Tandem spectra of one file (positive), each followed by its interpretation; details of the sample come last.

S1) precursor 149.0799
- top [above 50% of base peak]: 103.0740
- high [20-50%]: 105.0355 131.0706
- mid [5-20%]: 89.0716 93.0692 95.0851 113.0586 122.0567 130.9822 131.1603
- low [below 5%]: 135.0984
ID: Ion C6H13O4+, likely [M+H]+ of C6H12O4; structure open. Eluted at 54 s.
Chance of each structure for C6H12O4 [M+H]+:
Pantoic acid, CC(C)(CO)C(O)C(=O)O 46%
none of these 54%
Peaks:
103.0740 = C5H11O2+ (loss of CH2O2)
113.0586 = C6H9O2+ (loss of 2 H2O)
131.0706 = C6H11O3+ (loss of H2O)

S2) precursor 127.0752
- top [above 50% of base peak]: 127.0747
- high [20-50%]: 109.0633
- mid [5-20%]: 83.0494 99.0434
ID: Ion C7H11O2+, likely [M+H]+ of C7H10O2; structure open. Eluted at 74 s.
Chance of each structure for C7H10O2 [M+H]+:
C=CC1(C)CCC(=O)O1 25%
none of these 75%
Peaks:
83.0494 = C5H7O+ (loss of C2H4O)
99.0434 = C5H7O2+ (loss of C2H4)
109.0633 = C7H9O+ (loss of H2O)
127.0747 = precursor

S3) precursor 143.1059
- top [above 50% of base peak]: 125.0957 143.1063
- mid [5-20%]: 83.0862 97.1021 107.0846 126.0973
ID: Ion C8H15O2+, likely [M+H]+ of C8H14O2; structure open. Class: Lactones. Eluted at 74 s.
Chance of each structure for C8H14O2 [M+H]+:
CCCC1CCCC(=O)O1 21%
gamma-Octanolactone, CCCCC1CCC(=O)O1 12%
none of these 67%
Peaks:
83.0862 = C6H11+ (loss of C2H4O2)
97.1021 = C7H13+ (loss of CH2O2)
107.0846 = C8H11+ (loss of 2 H2O)
125.0957 = C8H13O+ (loss of H2O)
143.1063 = precursor

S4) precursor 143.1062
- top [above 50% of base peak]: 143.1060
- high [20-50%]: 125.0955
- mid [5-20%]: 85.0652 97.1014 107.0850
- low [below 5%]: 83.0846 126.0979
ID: Ion C8H15O2+, likely [M+H]+ of C8H14O2; structure open. Eluted at 76 s.
Chance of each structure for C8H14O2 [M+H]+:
CCCC1CCCC(=O)O1 21%
gamma-Octanolactone, CCCCC1CCC(=O)O1 12%
none of these 67%
Peaks:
85.0652 = C5H9O+ (loss of C3H6O)
97.1014 = C7H13+ (loss of CH2O2)
107.0850 = C8H11+ (loss of 2 H2O)
125.0955 = C8H13O+ (loss of H2O)
143.1060 = precursor

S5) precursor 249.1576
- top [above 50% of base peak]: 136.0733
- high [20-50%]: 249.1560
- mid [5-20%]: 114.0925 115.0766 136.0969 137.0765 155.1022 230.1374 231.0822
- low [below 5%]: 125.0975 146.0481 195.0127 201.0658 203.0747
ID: Composition C12H22N2NaO2+; not identified further. Another ion of the same compound would help confirm this. Eluted at 83 s.
Peaks:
136.0733 = C6H11NNaO+
249.1560 = precursor

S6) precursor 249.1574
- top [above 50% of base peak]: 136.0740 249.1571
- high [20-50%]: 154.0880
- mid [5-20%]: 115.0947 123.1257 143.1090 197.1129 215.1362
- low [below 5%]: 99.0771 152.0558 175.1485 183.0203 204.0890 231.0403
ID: Composition C12H22N2NaO2+; not identified further. Another ion of the same compound would help confirm this. Eluted at 84 s.
Peaks:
136.0740 = C6H11NNaO+
249.1571 = precursor

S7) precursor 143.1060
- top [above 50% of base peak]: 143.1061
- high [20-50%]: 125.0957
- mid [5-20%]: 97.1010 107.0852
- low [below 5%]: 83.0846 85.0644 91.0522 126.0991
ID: Ion C8H15O2+, likely [M+H]+ of C8H14O2; structure open. Eluted at 87 s.
Chance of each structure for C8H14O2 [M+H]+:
CCCC1CCCC(=O)O1 21%
gamma-Octanolactone, CCCCC1CCC(=O)O1 12%
none of these 67%
Peaks:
85.0644 = C5H9O+ (loss of C3H6O)
97.1010 = C7H13+ (loss of CH2O2)
107.0852 = C8H11+ (loss of 2 H2O)
125.0957 = C8H13O+ (loss of H2O)
143.1061 = precursor

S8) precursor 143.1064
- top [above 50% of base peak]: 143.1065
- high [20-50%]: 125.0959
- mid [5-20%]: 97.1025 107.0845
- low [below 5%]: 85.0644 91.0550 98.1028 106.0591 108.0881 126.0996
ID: Ion C8H15O2+, likely [M+H]+ of C8H14O2; structure open. Eluted at 90 s.
Chance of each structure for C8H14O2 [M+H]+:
gamma-Octanolactone, CCCCC1CCC(=O)O1 10%
3,6-Octanedione, CCC(=O)CCC(=O)CC 4%
6-methylheptane-2,5-dione, CC(=O)CCC(=O)C(C)C 4%
3-methylheptane-2,6-dione, CC(=O)CCC(C)C(C)=O 3%
2,5-Octanedione, CCCC(=O)CCC(C)=O 3%
none of these 76%
Peaks:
107.0845 = C8H11+ (loss of 2 H2O)
125.0959 = C8H13O+ (loss of H2O)
143.1065 = precursor

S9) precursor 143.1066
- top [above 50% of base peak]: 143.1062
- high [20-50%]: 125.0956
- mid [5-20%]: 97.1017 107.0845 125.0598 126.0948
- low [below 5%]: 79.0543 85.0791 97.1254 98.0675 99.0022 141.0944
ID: Ion C8H15O2+, likely [M+H]+ of C8H14O2; structure open. Eluted at 93 s.
Chance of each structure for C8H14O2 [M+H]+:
gamma-Octanolactone, CCCCC1CCC(=O)O1 10%
3,6-Octanedione, CCC(=O)CCC(=O)CC 4%
6-methylheptane-2,5-dione, CC(=O)CCC(=O)C(C)C 4%
3-methylheptane-2,6-dione, CC(=O)CCC(C)C(C)=O 3%
2,5-Octanedione, CCCC(=O)CCC(C)=O 3%
none of these 76%
Peaks:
79.0543 = C6H7+ (loss of C2H8O2)
97.1017 = C7H13+ (loss of CH2O2)
107.0845 = C8H11+ (loss of 2 H2O)
125.0956 = C8H13O+ (loss of H2O)
143.1062 = precursor

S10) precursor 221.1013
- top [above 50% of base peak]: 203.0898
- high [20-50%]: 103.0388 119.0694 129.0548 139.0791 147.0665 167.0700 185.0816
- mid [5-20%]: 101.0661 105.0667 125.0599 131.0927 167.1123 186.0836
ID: Composition C9H17O6+; not identified further. Eluted at 96 s.
Peaks:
103.0388 = C4H7O3+
119.0694 = C5H11O3+
125.0599 = C7H9O2+ (loss of C2H8O4)
129.0548 = C6H9O3+ (loss of C3H8O3)
167.0700 = C9H11O3+ (loss of 3 H2O)
185.0816 = C9H13O4+ (loss of 2 H2O)
203.0898 = C9H15O5+ (loss of H2O)

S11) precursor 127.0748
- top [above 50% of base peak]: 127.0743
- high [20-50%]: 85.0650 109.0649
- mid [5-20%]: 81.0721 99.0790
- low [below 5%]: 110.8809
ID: Composition C7H11O2+; not identified further. Eluted at 113 s.
Peaks:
85.0650 = C5H9O+ (loss of C2H2O)
99.0790 = C6H11O+ (loss of CO)
109.0649 = C7H9O+ (loss of H2O)
127.0743 = precursor

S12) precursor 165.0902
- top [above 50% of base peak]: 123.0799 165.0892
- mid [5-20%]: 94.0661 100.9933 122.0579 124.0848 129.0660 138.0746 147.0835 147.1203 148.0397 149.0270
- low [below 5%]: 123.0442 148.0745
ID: Ion C10H13O2+, likely [M+H]+ of C10H12O2; structure open. Eluted at 115 s.
Peaks:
123.0442 = C7H7O2+ (loss of C3H6)
123.0799 = C8H11O+ (loss of C2H2O)
165.0892 = precursor

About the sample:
MS platform: maXis
Run type: blank
Project: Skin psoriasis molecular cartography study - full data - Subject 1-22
Keywords: Skin, Psoriasis
